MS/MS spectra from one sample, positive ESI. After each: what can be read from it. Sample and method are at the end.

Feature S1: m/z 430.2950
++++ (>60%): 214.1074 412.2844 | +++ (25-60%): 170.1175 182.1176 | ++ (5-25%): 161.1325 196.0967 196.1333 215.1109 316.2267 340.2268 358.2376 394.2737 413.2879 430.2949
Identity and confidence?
C26H39NO4, [M+H]+, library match (level 2). SMILES CCC(C)c1c(O)c(C(=O)C2C3C(C)CC(C)CC3C=CC2C2(C)OC2C)c(O)n1C. Retention time: 560 s.
Peak formulas, by exact mass: 430.2949 C26H40NO4+ precursor; 412.2844 C26H38NO3+ loss of H2O; 394.2737 C26H36NO2+ loss of 2 H2O; 358.2376 C22H32NO3+ (*C1C=CC2CC(C)CC(C)C2C1C(=O)c1c(O)c(C(C)CC)n(C)c1O); 340.2268 C22H30NO2+ loss of C4H10O2; 316.2267 C20H30NO2+ loss of C6H10O2; 214.1074 C10H16NO4+; 196.1333 C11H18NO2+; 196.0967 C10H14NO3+ (*C(=O)c1c(O)c(C(C)CC)n(C)c1O); 182.1176 C10H16NO2+; 170.1175 C9H16NO2+ (*c1c(O)c(C(C)CC)n(C)c1O); 161.1325 C12H17+

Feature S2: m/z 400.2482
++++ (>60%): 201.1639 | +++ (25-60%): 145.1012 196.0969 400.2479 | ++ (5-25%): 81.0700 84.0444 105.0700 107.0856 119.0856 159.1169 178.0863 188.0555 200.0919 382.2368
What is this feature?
Tentative: Altersetin (C24H33NO4, [M+H]+), CC=CC=CC1C=CC2CC(C)CCC2C1(C)C(O)=C1C(=O)C(C(C)O)N=C1O, or a close isomer. Could also be CC=CC=CC1C=CC2CC(C)CCC2C1(C)C(=O)c1c(O)[nH]c(C(C)O)c1O. Class: Organoheterocyclic compounds > Pyrrolines. Retention time: 570 s.
Peak formulas, by exact mass: 400.2479 C24H34NO4+ precursor; 382.2368 C24H32NO3+ loss of H2O; 201.1639 C15H21+ loss of C9H13NO4; 196.0969 C10H14NO3+; 178.0863 C10H12NO2+; 159.1169 C12H15+; 145.1012 C11H13+; 119.0856 C9H11+; 107.0856 C8H11+; 105.0700 C8H9+; 84.0444 C4H6NO+; 81.0700 C6H9+

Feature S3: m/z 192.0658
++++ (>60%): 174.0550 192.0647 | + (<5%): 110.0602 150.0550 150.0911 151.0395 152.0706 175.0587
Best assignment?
Ion formula C10H10NO3+; adduct and structure open. Retention time: 554 s.
Peak formulas, by exact mass: 192.0647 C10H10NO3+ precursor; 174.0550 C10H8NO2+ loss of H2O; 150.0550 C8H8NO2+ loss of C2H2O

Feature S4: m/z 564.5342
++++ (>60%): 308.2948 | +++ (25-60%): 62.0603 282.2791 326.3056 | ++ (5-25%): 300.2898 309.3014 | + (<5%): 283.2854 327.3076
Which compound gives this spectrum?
Likely formula C36H69NO3 ([M+H]+, ion C36H70NO3+). Likely class: Fatty Acyls. Retention time: 568 s.
Chance of each structure for C36H69NO3 [M+H]+: N-hexadecanoyl-N-(2-hydroxyethyl)octadec-9-enamide, CCCCCCCCC=CCCCCCCCC(=O)N(CCO)C(=O)CCCCCCCCCCCCCCC 0.19; CCCCCCCCC=CCCCCCCCC(=O)NCCOC(=O)CCCCCCCCCCCCCCC (in silico) 0.10; CCCCCCCCC=CCCCCCCCC(=O)OCCNC(=O)CCCCCCCCCCCCCCC (in silico) 0.07; something else 0.64
Peak formulas, by exact mass: 326.3056 C20H40NO2+; 308.2948 C20H38NO+; 300.2898 C18H38NO2+; 282.2791 C18H36NO+; 62.0603 C2H8NO+

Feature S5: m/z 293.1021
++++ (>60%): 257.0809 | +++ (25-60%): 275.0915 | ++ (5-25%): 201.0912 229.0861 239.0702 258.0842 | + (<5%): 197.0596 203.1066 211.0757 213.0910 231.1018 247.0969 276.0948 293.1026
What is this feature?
Altenuene, C15H16O6, [M+H]+, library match (level 2). SMILES COc1cc(O)c2c(c1)C1=CC(O)C(O)CC1(C)OC2=O. (Organoheterocyclic compounds > Benzopyrans). Retention time: 562 s.
Peak formulas, by exact mass: 293.1026 C15H17O6+ precursor; 275.0915 C15H15O5+ loss of H2O; 257.0809 C15H13O4+ loss of 2 H2O; 247.0969 C14H15O4+ loss of CH2O2; 239.0702 C15H11O3+ loss of 3 H2O; 231.1018 C14H15O3+ loss of CH2O3; 229.0861 C14H13O3+ loss of CH2O2 + H2O; 213.0910 C14H13O2+ loss of CH4O4; 211.0757 C14H11O2+ loss of CH6O4; 203.1066 C13H15O2+ loss of C2H2O4; 201.0912 C13H13O2+ loss of C2H4O4; 197.0596 C13H9O2+ loss of C2H8O4

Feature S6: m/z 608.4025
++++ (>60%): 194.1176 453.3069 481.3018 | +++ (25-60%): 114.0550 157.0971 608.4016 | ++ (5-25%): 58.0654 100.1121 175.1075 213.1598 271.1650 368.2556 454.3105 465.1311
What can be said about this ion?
Likely formula C31H53N5O7 ([M+H]+, ion C31H54N5O7+). Likely class: Peptidomimetics. Retention time: 561 s.
Chance of each structure for C31H53N5O7 [M+H]+: CCC(C)C1NC(=O)C2CCCN2C(=O)C(C(C)CC)OC(=O)CCNC(=O)C(C)N(C)C(=O)C(C(C)CC)N(C)C1=O 0.07; CCC(C)C1N=C(O)C2CCCN2C(=O)C(CC(C)C)OC(=O)CCN=C(O)C(C)N(C)C(=O)C(C(C)CC)N(C)C1=O 0.06; something else 0.87
Peak formulas, by exact mass: 608.4016 C31H54N5O7+ precursor; 481.3018 C24H41N4O6+ loss of C7H13NO; 453.3069 C23H41N4O5+ loss of C8H13NO2; 271.1650 C13H23N2O4+; 213.1598 C11H21N2O2+; 194.1176 C11H16NO2+; 175.1075 C7H15N2O3+; 157.0971 C7H13N2O2+; 114.0550 C5H8NO2+; 100.1121 C6H14N+; 58.0654 C3H8N+

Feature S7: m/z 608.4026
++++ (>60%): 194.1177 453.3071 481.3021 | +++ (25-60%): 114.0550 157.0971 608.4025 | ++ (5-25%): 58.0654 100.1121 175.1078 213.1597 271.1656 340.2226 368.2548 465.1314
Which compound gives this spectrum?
Likely formula C31H53N5O7 ([M+H]+, ion C31H54N5O7+). Likely class: Peptidomimetics. Retention time: 550 s.
Chance of each structure for C31H53N5O7 [M+H]+: CCC(C)C1NC(=O)C2CCCN2C(=O)C(C(C)CC)OC(=O)CCNC(=O)C(C)N(C)C(=O)C(C(C)CC)N(C)C1=O 0.07; CCC(C)C1N=C(O)C2CCCN2C(=O)C(CC(C)C)OC(=O)CCN=C(O)C(C)N(C)C(=O)C(C(C)CC)N(C)C1=O 0.06; something else 0.87
Peak formulas, by exact mass: 608.4025 C31H54N5O7+ precursor; 481.3021 C24H41N4O6+ loss of C7H13NO; 453.3071 C23H41N4O5+ loss of C8H13NO2; 368.2548 C19H34N3O4+; 340.2226 C17H30N3O4+; 271.1656 C13H23N2O4+; 213.1597 C11H21N2O2+; 194.1177 C11H16NO2+; 175.1078 C7H15N2O3+; 157.0971 C7H13N2O2+; 114.0550 C5H8NO2+; 100.1121 C6H14N+; 58.0654 C3H8N+

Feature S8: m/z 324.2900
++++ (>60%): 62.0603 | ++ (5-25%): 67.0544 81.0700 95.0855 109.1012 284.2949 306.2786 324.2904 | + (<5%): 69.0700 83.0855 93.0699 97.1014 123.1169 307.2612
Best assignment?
[M+H]+ of NAE 18:2, C20H37NO2. Retention time: 549 s.
Peak formulas, by exact mass: 324.2904 C20H38NO2+ precursor; 306.2786 C20H36NO+ loss of H2O; 109.1012 C8H13+; 95.0855 C7H11+; 81.0700 C6H9+; 69.0700 C5H9+; 67.0544 C5H7+; 62.0603 C2H8NO+

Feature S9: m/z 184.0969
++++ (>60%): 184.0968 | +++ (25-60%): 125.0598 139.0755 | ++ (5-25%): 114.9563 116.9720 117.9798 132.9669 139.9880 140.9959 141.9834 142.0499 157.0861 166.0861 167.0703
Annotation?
Ion formula C9H14NO3+; adduct and structure open. Retention time: 570 s.
Chance of each structure for C9H13NO3 [M+H]+: 3-Aipta, CC(=O)C1=C(O)C(C(C)C)NC1=O 0.10; something else 0.90
Peak formulas, by exact mass: 184.0968 C9H14NO3+ precursor; 167.0703 C9H11O3+ loss of NH3; 166.0861 C9H12NO2+ loss of H2O; 157.0861 C8H13O3+ loss of HCN; 142.0499 C6H8NO3+ loss of C3H6; 139.0755 C8H11O2+ loss of CH3NO; 125.0598 C7H9O2+ loss of C2H5NO

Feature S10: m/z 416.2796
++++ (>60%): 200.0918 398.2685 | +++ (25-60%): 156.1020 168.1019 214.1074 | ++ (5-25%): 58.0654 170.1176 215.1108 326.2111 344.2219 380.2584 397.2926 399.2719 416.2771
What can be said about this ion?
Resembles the [M+H]+ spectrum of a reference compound (CCC(C)c1c(O)c(C(=O)C2C3C(C)CC(C)CC3C=CC2C2(C)OC2C)c(O)n1C, m/z 430.2952); the precursor differs by -CH2. That gives C25H37NO4 ([M+H]+). Suggests one CH2 fewer (demethylated form or lower homolog). The link is tentative. Retention time: 560 s.
Peak formulas, by exact mass: 416.2771 C25H38NO4+ precursor; 398.2685 C25H36NO3+ loss of H2O; 380.2584 C25H34NO2+ loss of 2 H2O; 344.2219 C21H30NO3+ loss of C4H8O; 326.2111 C21H28NO2+ loss of C4H10O2; 214.1074 C10H16NO4+; 200.0918 C9H14NO4+; 170.1176 C9H16NO2+; 168.1019 C9H14NO2+; 156.1020 C8H14NO2+

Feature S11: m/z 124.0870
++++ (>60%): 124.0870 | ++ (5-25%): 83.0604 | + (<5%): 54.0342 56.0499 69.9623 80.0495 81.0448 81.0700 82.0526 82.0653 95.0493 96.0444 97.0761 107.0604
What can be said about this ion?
Ion formula C6H10N3+; adduct and structure open. Likely class: Diazines. Retention time: 572 s.
Peak formulas, by exact mass: 124.0870 C6H10N3+ precursor; 107.0604 C6H7N2+ loss of NH3; 97.0761 C5H9N2+ loss of HCN; 83.0604 C4H7N2+ loss of C2H3N; 82.0653 C5H8N+ loss of CH2N2; 81.0448 C4H5N2+ loss of C2H5N; 80.0495 C5H6N+ loss of CH4N2; 56.0499 C3H6N+ loss of C3H4N2; 54.0342 C3H4N+ loss of C3H6N2

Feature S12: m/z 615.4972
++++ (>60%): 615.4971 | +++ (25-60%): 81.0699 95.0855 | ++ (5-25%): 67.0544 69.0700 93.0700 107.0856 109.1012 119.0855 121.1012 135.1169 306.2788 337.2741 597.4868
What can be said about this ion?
Likely formula C39H66O5 ([M+H]+, ion C39H67O5+). Likely class: Glycerolipids. Retention time: 561 s.
Peak formulas, by exact mass: 615.4971 C39H67O5+ precursor; 597.4868 C39H65O4+ loss of H2O; 337.2741 C21H37O3+; 135.1169 C10H15+; 121.1012 C9H13+; 119.0855 C9H11+; 109.1012 C8H13+; 107.0856 C8H11+; 95.0855 C7H11+; 93.0700 C7H9+; 81.0699 C6H9+; 69.0700 C5H9+; 67.0544 C5H7+

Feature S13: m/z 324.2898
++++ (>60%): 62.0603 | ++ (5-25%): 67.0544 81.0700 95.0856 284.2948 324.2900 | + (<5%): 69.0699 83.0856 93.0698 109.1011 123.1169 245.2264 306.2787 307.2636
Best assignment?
[M+H]+ of NAE 18:2, C20H37NO2. Retention time: 561 s.
Peak formulas, by exact mass: 324.2900 C20H38NO2+ precursor; 109.1011 C8H13+; 95.0856 C7H11+; 81.0700 C6H9+; 67.0544 C5H7+; 62.0603 C2H8NO+

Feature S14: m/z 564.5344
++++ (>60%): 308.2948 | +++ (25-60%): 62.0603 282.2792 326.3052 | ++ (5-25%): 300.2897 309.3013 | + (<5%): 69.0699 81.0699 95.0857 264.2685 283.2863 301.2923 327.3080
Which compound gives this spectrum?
Likely formula C36H69NO3 ([M+H]+, ion C36H70NO3+). Likely class: Fatty Acyls. Retention time: 557 s.
Chance of each structure for C36H69NO3 [M+H]+: N-hexadecanoyl-N-(2-hydroxyethyl)octadec-9-enamide, CCCCCCCCC=CCCCCCCCC(=O)N(CCO)C(=O)CCCCCCCCCCCCCCC 0.19; CCCCCCCCC=CCCCCCCCC(=O)NCCOC(=O)CCCCCCCCCCCCCCC (in silico) 0.10; CCCCCCCCC=CCCCCCCCC(=O)OCCNC(=O)CCCCCCCCCCCCCCC (in silico) 0.07; something else 0.64
Peak formulas, by exact mass: 326.3052 C20H40NO2+; 308.2948 C20H38NO+; 300.2897 C18H38NO2+; 282.2792 C18H36NO+; 62.0603 C2H8NO+

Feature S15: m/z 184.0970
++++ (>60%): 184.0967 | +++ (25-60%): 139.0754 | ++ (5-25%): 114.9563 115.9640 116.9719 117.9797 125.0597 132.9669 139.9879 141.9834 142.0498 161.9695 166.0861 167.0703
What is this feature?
Ion formula C9H14NO3+; adduct and structure open. Retention time: 559 s.
Chance of each structure for C9H13NO3 [M+H]+: 3-Aipta, CC(=O)C1=C(O)C(C(C)C)NC1=O 0.10; something else 0.90
Peak formulas, by exact mass: 184.0967 C9H14NO3+ precursor; 167.0703 C9H11O3+ loss of NH3; 166.0861 C9H12NO2+ loss of H2O; 142.0498 C6H8NO3+ loss of C3H6; 139.0754 C8H11O2+ loss of CH3NO; 125.0597 C7H9O2+ loss of C2H5NO

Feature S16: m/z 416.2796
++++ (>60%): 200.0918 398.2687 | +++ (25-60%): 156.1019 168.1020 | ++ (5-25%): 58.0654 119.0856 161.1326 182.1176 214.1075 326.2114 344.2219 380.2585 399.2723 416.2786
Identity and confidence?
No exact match. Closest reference: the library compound, CCC(C)c1c(O)c(C(=O)C2C3C(C)CC(C)CC3C=CC2C2(C)OC2C)c(O)n1C ([M+H]+ 430.2952), shifted by -14.0157 (-CH2). That gives C25H37NO4 ([M+H]+). Probably one CH2 fewer (demethylated form or lower homolog); the site is not known. The scaffold is a hypothesis. Retention time: 571 s.
Peak formulas, by exact mass: 416.2786 C25H38NO4+ precursor; 398.2687 C25H36NO3+ loss of H2O; 380.2585 C25H34NO2+ loss of 2 H2O; 344.2219 C21H30NO3+ loss of C4H8O; 326.2114 C21H28NO2+ loss of C4H10O2; 214.1075 C10H16NO4+; 200.0918 C9H14NO4+; 182.1176 C10H16NO2+; 168.1020 C9H14NO2+; 161.1326 C12H17+; 156.1019 C8H14NO2+; 119.0856 C9H11+

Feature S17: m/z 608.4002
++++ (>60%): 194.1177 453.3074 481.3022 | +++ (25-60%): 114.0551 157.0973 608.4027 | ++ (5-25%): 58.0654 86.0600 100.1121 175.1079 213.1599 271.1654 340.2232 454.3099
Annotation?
Likely formula C31H53N5O7 ([M+H]+, ion C31H54N5O7+). Likely class: Peptidomimetics. Retention time: 572 s.
Chance of each structure for C31H53N5O7 [M+H]+: CCC(C)C1NC(=O)C2CCCN2C(=O)C(C(C)CC)OC(=O)CCNC(=O)C(C)N(C)C(=O)C(C(C)CC)N(C)C1=O 0.07; CCC(C)C1N=C(O)C2CCCN2C(=O)C(CC(C)C)OC(=O)CCN=C(O)C(C)N(C)C(=O)C(C(C)CC)N(C)C1=O 0.06; something else 0.87
Peak formulas, by exact mass: 608.4027 C31H54N5O7+ precursor; 481.3022 C24H41N4O6+ loss of C7H13NO; 453.3074 C23H41N4O5+ loss of C8H13NO2; 340.2232 C17H30N3O4+; 271.1654 C13H23N2O4+; 213.1599 C11H21N2O2+; 194.1177 C11H16NO2+; 175.1079 C7H15N2O3+; 157.0973 C7H13N2O2+; 114.0551 C5H8NO2+; 100.1121 C6H14N+; 86.0600 C4H8NO+; 58.0654 C3H8N+

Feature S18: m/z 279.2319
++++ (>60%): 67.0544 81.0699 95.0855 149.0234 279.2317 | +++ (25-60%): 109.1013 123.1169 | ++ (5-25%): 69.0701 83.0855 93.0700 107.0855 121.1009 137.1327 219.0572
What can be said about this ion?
Ion formula C18H31O2+; adduct and structure open. Retention time: 562 s.
Peak formulas, by exact mass: 279.2317 C18H31O2+ precursor; 137.1327 C10H17+ loss of C8H14O2; 123.1169 C9H15+ loss of C9H16O2; 121.1009 C9H13+ loss of C9H18O2; 109.1013 C8H13+ loss of C10H18O2; 107.0855 C8H11+ loss of C10H20O2; 95.0855 C7H11+ loss of C11H20O2; 93.0700 C7H9+ loss of C11H22O2; 83.0855 C6H11+ loss of C12H20O2; 81.0699 C6H9+ loss of C12H22O2; 69.0701 C5H9+; 67.0544 C5H7+

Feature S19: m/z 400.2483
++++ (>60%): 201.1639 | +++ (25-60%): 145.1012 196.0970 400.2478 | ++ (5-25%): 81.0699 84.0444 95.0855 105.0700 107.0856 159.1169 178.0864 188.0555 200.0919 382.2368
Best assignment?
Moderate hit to Altersetin, CC=CC=CC1C=CC2CC(C)CCC2C1(C)C(O)=C1C(=O)C(C(C)O)N=C1O; C24H33NO4 as [M+H]+. The formula is firmer than the structure. Ambiguous: CC=CC=CC1C=CC2CC(C)CCC2C1(C)C(=O)c1c(O)[nH]c(C(C)O)c1O fits too. Class: Pyrrolines. Retention time: 560 s.
Peak formulas, by exact mass: 400.2478 C24H34NO4+ precursor; 382.2368 C24H32NO3+ loss of H2O; 201.1639 C15H21+ loss of C9H13NO4; 196.0970 C10H14NO3+; 178.0864 C10H12NO2+; 159.1169 C12H15+; 145.1012 C11H13+; 107.0856 C8H11+; 105.0700 C8H9+; 95.0855 C7H11+; 84.0444 C4H6NO+; 81.0699 C6H9+

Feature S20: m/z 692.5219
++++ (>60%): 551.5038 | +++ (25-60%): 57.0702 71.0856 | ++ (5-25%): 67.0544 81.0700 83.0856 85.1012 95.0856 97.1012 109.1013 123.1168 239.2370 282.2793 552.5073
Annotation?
PE 32:0, C37H74NO8P, [M+H]+; phosphatidylethanolamine by its class-specific fragments. Sum composition; the individual chains are not resolved. Retention time: 568 s.
Peak formulas, by exact mass: 551.5038 C35H67O4+ loss of C2H8NO4P; 282.2793 C18H36NO+; 239.2370 C16H31O+; 123.1168 C9H15+; 109.1013 C8H13+; 97.1012 C7H13+; 95.0856 C7H11+; 85.1012 C6H13+; 83.0856 C6H11+; 81.0700 C6H9+; 71.0856 C5H11+; 67.0544 C5H7+; 57.0702 C4H9+

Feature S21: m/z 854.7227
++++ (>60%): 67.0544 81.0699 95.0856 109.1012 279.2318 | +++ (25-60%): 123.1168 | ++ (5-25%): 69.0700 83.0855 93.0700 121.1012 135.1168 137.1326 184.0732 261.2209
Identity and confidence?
Formula only (level 4): C54H92O6, [M+NH4]+. Retention time: 569 s.
Peak formulas, by exact mass: 279.2318 C18H31O2+; 261.2209 C18H29O+; 184.0732 C9H12O4+•; 137.1326 C10H17+; 135.1168 C10H15+; 123.1168 C9H15+; 121.1012 C9H13+; 109.1012 C8H13+; 95.0856 C7H11+; 93.0700 C7H9+; 83.0855 C6H11+; 81.0699 C6H9+; 69.0700 C5H9+; 67.0544 C5H7+

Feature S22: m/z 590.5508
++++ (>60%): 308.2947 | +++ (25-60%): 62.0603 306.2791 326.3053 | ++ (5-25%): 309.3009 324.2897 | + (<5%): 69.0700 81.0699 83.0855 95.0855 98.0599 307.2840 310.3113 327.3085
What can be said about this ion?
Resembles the [M+H-H2O]+ spectrum of Cer 36:2;O2 (m/z 546.5245); the precursor differs by +C2H4O. Ion formula C38H72NO3+. The scaffold is a hypothesis. Retention time: 556 s.
Peak formulas, by exact mass: 326.3053 C20H40NO2+; 308.2947 C20H38NO+; 95.0855 C7H11+; 83.0855 C6H11+; 81.0699 C6H9+

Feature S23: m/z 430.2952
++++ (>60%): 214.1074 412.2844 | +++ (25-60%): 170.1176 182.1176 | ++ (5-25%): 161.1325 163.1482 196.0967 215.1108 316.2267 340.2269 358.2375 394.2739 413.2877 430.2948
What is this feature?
C26H39NO4, [M+H]+, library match (level 2). SMILES CCC(C)c1c(O)c(C(=O)C2C3C(C)CC(C)CC3C=CC2C2(C)OC2C)c(O)n1C. Retention time: 550 s.
Peak formulas, by exact mass: 430.2948 C26H40NO4+ precursor; 412.2844 C26H38NO3+ loss of H2O; 394.2739 C26H36NO2+ loss of 2 H2O; 358.2375 C22H32NO3+ (*C1C=CC2CC(C)CC(C)C2C1C(=O)c1c(O)c(C(C)CC)n(C)c1O); 340.2269 C22H30NO2+ loss of C4H10O2; 316.2267 C20H30NO2+ loss of C6H10O2; 214.1074 C10H16NO4+; 196.0967 C10H14NO3+ (*C(=O)c1c(O)c(C(C)CC)n(C)c1O); 182.1176 C10H16NO2+; 170.1176 C9H16NO2+ (*c1c(O)c(C(C)CC)n(C)c1O); 163.1482 C12H19+; 161.1325 C12H17+

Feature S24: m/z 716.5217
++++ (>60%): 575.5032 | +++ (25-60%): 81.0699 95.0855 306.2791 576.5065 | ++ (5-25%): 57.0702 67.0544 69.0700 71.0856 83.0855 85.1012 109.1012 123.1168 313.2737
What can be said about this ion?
Fragments are those of a phosphatidylethanolamine. Mass fits PE 34:2, C39H74NO8P, as [M+H]+. Sum composition; the individual chains are not resolved. Retention time: 563 s.
Peak formulas, by exact mass: 575.5032 C37H67O4+ loss of C2H8NO4P; 313.2737 C19H37O3+; 306.2791 C20H36NO+; 123.1168 C9H15+; 109.1012 C8H13+; 95.0855 C7H11+; 85.1012 C6H13+; 83.0855 C6H11+; 81.0699 C6H9+; 71.0856 C5H11+; 69.0700 C5H9+; 67.0544 C5H7+; 57.0702 C4H9+

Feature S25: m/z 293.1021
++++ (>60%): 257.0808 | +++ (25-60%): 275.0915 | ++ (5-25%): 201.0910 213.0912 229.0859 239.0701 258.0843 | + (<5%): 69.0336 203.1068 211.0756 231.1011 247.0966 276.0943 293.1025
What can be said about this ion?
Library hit: Altenuene; C15H16O6; [M+H]+; COc1cc(O)c2c(c1)C1=CC(O)C(O)CC1(C)OC2=O. Class: Organoheterocyclic compounds / Benzopyrans. Retention time: 551 s.
Peak formulas, by exact mass: 293.1025 C15H17O6+ precursor; 275.0915 C15H15O5+ loss of H2O; 257.0808 C15H13O4+ loss of 2 H2O; 247.0966 C14H15O4+ loss of CH2O2; 239.0701 C15H11O3+ loss of 3 H2O; 231.1011 C14H15O3+ loss of CH2O3; 229.0859 C14H13O3+ loss of CH2O2 + H2O; 213.0912 C14H13O2+ loss of CH4O4; 203.1068 C13H15O2+ loss of C2H2O4; 69.0336 C4H5O+

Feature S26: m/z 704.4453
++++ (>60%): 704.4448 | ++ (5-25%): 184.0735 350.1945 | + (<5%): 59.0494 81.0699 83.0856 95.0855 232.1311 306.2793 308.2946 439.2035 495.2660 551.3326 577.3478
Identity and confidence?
Best formula C36H63N3O9 as [M+Na]+; not identified further. Retention time: 551 s.
Peak formulas, by exact mass: 704.4448 C36H63N3NaO9+ precursor; 495.2660 C23H40N2NaO8+; 439.2035 C19H32N2NaO8+; 350.1945 C17H29NNaO5+; 308.2946 C20H38NO+; 306.2793 C20H36NO+; 232.1311 C12H19NNaO2+; 184.0735 C10H11NNaO+; 95.0855 C7H11+; 83.0856 C6H11+; 81.0699 C6H9+; 59.0494 C3H7O+

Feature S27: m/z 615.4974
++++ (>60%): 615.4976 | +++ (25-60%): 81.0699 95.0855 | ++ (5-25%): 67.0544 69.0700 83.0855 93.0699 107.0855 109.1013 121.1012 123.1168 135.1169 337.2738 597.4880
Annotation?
Ion formula C39H67O5+; adduct and structure open. Likely class: Glycerolipids. Retention time: 551 s.
Peak formulas, by exact mass: 615.4976 C39H67O5+ precursor; 597.4880 C39H65O4+ loss of H2O; 337.2738 C21H37O3+; 135.1169 C10H15+; 123.1168 C9H15+; 121.1012 C9H13+; 109.1013 C8H13+; 107.0855 C8H11+; 95.0855 C7H11+; 93.0699 C7H9+; 83.0855 C6H11+; 81.0699 C6H9+; 69.0700 C5H9+; 67.0544 C5H7+

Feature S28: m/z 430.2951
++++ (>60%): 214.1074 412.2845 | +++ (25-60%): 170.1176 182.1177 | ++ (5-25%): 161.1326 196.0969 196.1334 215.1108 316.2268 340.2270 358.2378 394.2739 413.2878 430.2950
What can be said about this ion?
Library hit: CCC(C)c1c(O)c(C(=O)C2C3C(C)CC(C)CC3C=CC2C2(C)OC2C)c(O)n1C; C26H39NO4; [M+H]+. Retention time: 571 s.
Peak formulas, by exact mass: 430.2950 C26H40NO4+ precursor; 412.2845 C26H38NO3+ loss of H2O; 394.2739 C26H36NO2+ loss of 2 H2O; 358.2378 C22H32NO3+ (*C1C=CC2CC(C)CC(C)C2C1C(=O)c1c(O)c(C(C)CC)n(C)c1O); 340.2270 C22H30NO2+ loss of C4H10O2; 316.2268 C20H30NO2+ loss of C6H10O2; 214.1074 C10H16NO4+; 196.1334 C11H18NO2+; 196.0969 C10H14NO3+ (*C(=O)c1c(O)c(C(C)CC)n(C)c1O); 182.1177 C10H16NO2+; 170.1176 C9H16NO2+ (*c1c(O)c(C(C)CC)n(C)c1O); 161.1326 C12H17+

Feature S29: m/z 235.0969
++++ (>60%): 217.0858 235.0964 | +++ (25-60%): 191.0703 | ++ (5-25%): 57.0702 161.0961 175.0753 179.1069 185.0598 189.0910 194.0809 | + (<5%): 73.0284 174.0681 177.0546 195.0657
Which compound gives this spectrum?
Likely formula C13H14O4 ([M+H]+, ion C13H15O4+). Retention time: 559 s.
Peak formulas, by exact mass: 235.0964 C13H15O4+ precursor; 217.0858 C13H13O3+ loss of H2O; 195.0657 C10H11O4+ loss of C3H4; 191.0703 C11H11O3+ loss of C2H4O; 189.0910 C12H13O2+ loss of CH2O2; 185.0598 C12H9O2+ loss of CH6O2; 179.1069 C11H15O2+ loss of C2O2; 177.0546 C10H9O3+ loss of C3H6O; 175.0753 C11H11O2+ loss of C2H4O2; 161.0961 C11H13O+ loss of C2H2O3; 73.0284 C3H5O2+ loss of C10H10O2; 57.0702 C4H9+ loss of C9H6O4

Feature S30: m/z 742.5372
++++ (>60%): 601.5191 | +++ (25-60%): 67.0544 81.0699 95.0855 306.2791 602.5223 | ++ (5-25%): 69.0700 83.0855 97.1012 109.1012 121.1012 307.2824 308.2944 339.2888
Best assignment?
phosphatidylethanolamine; PE 36:3; C41H76NO8P; [M+H]+. Retention time: 568 s.
Peak formulas, by exact mass: 601.5191 C39H69O4+ loss of C2H8NO4P; 339.2888 C21H39O3+; 308.2944 C20H38NO+; 306.2791 C20H36NO+; 121.1012 C9H13+; 109.1012 C8H13+; 97.1012 C7H13+; 95.0855 C7H11+; 83.0855 C6H11+; 81.0699 C6H9+; 69.0700 C5H9+; 67.0544 C5H7+

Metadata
Instrument: Q Exactive
Method: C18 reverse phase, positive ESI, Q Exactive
Run type: blank
Project: Chemical and Genetic Fungal Diversity
